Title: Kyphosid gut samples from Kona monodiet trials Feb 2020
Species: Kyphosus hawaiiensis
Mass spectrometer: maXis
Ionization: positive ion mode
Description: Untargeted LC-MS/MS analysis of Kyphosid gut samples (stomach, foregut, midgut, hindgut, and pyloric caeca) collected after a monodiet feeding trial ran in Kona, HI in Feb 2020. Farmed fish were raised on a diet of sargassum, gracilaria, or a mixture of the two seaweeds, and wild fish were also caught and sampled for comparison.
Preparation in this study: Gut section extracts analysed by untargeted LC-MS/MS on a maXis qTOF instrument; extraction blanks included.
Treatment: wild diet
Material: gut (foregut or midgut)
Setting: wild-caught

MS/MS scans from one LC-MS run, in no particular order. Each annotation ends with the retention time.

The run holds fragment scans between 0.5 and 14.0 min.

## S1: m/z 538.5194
252.266;11,
253.269;3,
264.267;100,
265.270;22,
282.278;15 "C18H36NO+",
283.281;3,
520.509;2
## S2: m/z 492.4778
252.267;10,
253.270;2,
264.267;100,
265.270;21,
282.278;14 "C18H36NO+",
283.281;4
## S3: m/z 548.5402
252.268;10 "C17H34N+",
253.268;3,
264.267;100,
265.270;16,
282.278;18 "C18H36NO+",
298.342;2,
347.094;3,
530.530;3
## S4: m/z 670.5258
184.069;12,
226.214;3,
244.223;5,
252.268;17 "C17H34N+",
257.212;4 "C15H29O3+",
264.267;100,
265.269;19,
282.275;10,
283.280;4,
285.240;8,
286.245;3,
478.458;4,
490.463;16 "C32H60NO2+",
491.463;9 "C36H59+",
492.475;6 "C32H62NO2+",
508.481;4,
509.481;3,
670.518;5 "precursor"
## S5: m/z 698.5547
184.069;83,
223.060;5 "C11H11O5+",
252.267;19 "C17H34N+",
253.270;5,
264.267;100,
265.270;16,
272.257;5 "C16H34NO2+",
282.277;10,
285.007;4,
355.071;4,
506.494;3,
518.495;21 "C34H64NO2+",
519.493;6 "C38H63+",
520.504;7,
536.503;7 "C34H66NO3+",
695.468;8,
696.469;4,
698.562;5 "precursor"
## S6: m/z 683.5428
351.229;13,
352.232;3,
353.266;100 "C19H38NaO4+",
354.269;22,
355.272;3
## S7: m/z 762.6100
252.266;4,
264.268;18 "C18H34N+",
265.255;7,
282.278;56 "C18H36NO+",
283.281;11,
300.289;33 "C18H38NO2+",
301.292;5,
318.299;5 "C18H40NO3+",
342.298;4,
546.526;4,
564.537;19 "C36H70NO3+",
565.536;6 "C40H69O+",
582.546;100 "C36H72NO4+",
583.549;44,
584.552;7,
600.557;46 "C36H74NO5+",
601.560;22,
602.563;5
## S8: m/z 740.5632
158.962;2,
184.073;4 "C5H15NO4P+",
200.948;3,
216.918;2,
313.272;4,
333.241;3 "C21H33O3+",
347.098;1,
401.299;2,
737.425;2,
737.514;2,
738.439;2,
738.539;3,
738.614;1,
740.565;100 "precursor"
## S9: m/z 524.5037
250.250;12,
251.254;3,
252.267;10,
264.267;100,
265.270;17,
266.274;2,
278.284;4,
282.278;16 "C18H36NO+",
283.280;3,
506.492;2,
522.594;8
## S10: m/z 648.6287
252.266;12,
253.272;4,
264.267;100 "C18H34N+",
265.270;22,
266.275;2,
282.278;22 "C18H36NO+",
283.281;5,
630.621;8 "C42H80NO2+ (loss of H2O)",
631.622;4
## S11: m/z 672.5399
184.069;4,
252.269;10 "C17H34N+",
253.269;2,
264.267;100,
265.270;21,
266.272;2,
282.277;11,
283.279;3,
474.467;5 "C32H60NO+",
492.477;12 "C32H62NO2+",
493.481;5,
654.531;6 "C38H72NO7+ (loss of H2O)",
655.535;3
## S12: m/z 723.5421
86.088;5,
146.977;20,
164.988;3,
184.069;30,
313.272;9 "C19H37O3+",
333.240;3,
465.235;3,
489.232;5,
500.491;3,
518.491;3,
540.475;100,
541.480;45,
542.483;10,
664.468;81 "C36H68NNaO6P+ (loss of C3H9N)",
665.469;44,
666.471;12,
721.384;3,
723.539;51 "precursor"
## S13: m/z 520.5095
252.267;11,
253.271;3,
256.263;2,
264.267;100 "C18H34N+",
265.269;22,
282.278;15,
283.283;3,
520.507;2 "precursor"
## S14: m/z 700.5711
158.958;3,
184.069;38,
226.949;4,
252.265;9,
253.272;2,
264.267;100,
265.269;22,
266.273;3,
282.279;15 "C18H36NO+",
283.285;2,
490.496;2,
502.498;7 "C34H64NO+",
520.508;17 "C34H66NO2+",
521.511;8,
682.562;7 "C40H76NO7+ (loss of H2O)",
683.561;4
## S15: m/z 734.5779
252.266;4,
264.267;21 "C18H34N+",
265.253;10 "C18H33O+",
272.256;9,
282.278;67 "C18H36NO+",
283.280;13,
300.288;26 "C18H38NO2+",
301.291;5,
318.299;6 "C18H40NO3+",
518.496;4,
536.504;21 "C34H66NO3+",
537.507;9,
554.515;100 "C34H68NO4+",
555.518;34,
556.520;7,
572.525;36 "C34H70NO5+",
573.528;18,
574.531;3
## S16: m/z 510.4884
252.267;11,
253.270;2,
264.267;100,
265.270;20,
282.278;14 "C18H36NO+",
283.281;3

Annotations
S1 (538.5194): Level 3: Cer 18:1;O2/16:0 | C34H67NO3 | [M+H]+. RT = 11.0 min
S2 (492.4778): Cer 18:1;O2/14:0, C32H63NO3, [M+H-H2O]+; ceramide by its class-specific fragments. RT = 10.3 min
S3 (548.5402): Fragments are those of a ceramide. Mass fits Cer 18:1;O2/18:0, C36H71NO3, as [M+H-H2O]+. RT = 11.9 min
S4 (670.5258): Level 3: HexCer 18:1;O2/14:1 | C38H71NO8 | [M+H]+. RT = 9.2 min
S5 (698.5547): Fragments are those of a hexosylceramide. Mass fits HexCer 18:1;O2/16:1, C40H75NO8, as [M+H]+. RT = 9.7 min
S6 (683.5428): Ion formula C38H76NaO8+; adduct and structure open. Estimated probability 0.95. RT = 8.0 min
S7 (762.6100): C42H84NO10+; most likely C42H83NO10 as [M+H]+. No structure assigned. RT = 9.9 min
S8 (740.5632): Lipid: PC O-34:4 (C42H78NO7P, [M+H]+). RT = 9.5 min
S9 (524.5037): Cer 18:1;O2/15:0, C33H65NO3, [M+H]+; ceramide by its class-specific fragments. RT = 10.7 min
S10 (648.6287): Cer 18:1;O2/24:1, C42H81NO3, [M+H]+; ceramide by its class-specific fragments. RT = 12.1 min
S11 (672.5399): hexosylceramide; HexCer 18:1;O2/14:0; C38H73NO8; [M+H]+. RT = 9.3 min
S12 (723.5421): C39H77N2NaO6P+; most likely C39H77N2O6P as [M+Na]+. No structure assigned. Class: Sphingolipids. Estimated probability 0.98. RT = 8.8 min
S13 (520.5095): [M+H-H2O]+ of Cer 18:1;O2/16:0, C34H67NO3 (rule-based lipid annotation). RT = 11.0 min
S14 (700.5711): HexCer 18:1;O2/16:0, C40H77NO8, [M+H]+; hexosylceramide by its class-specific fragments. RT = 9.9 min
S15 (734.5779): C40H80NO10+; most likely C40H79NO10 as [M+H]+. No structure assigned. Class: Sphingolipids. RT = 9.3 min
S16 (510.4884): Fragments are those of a ceramide. Mass fits Cer 18:1;O2/14:0, C32H63NO3, as [M+H]+. Double-bond positions are not determined. RT = 10.3 min
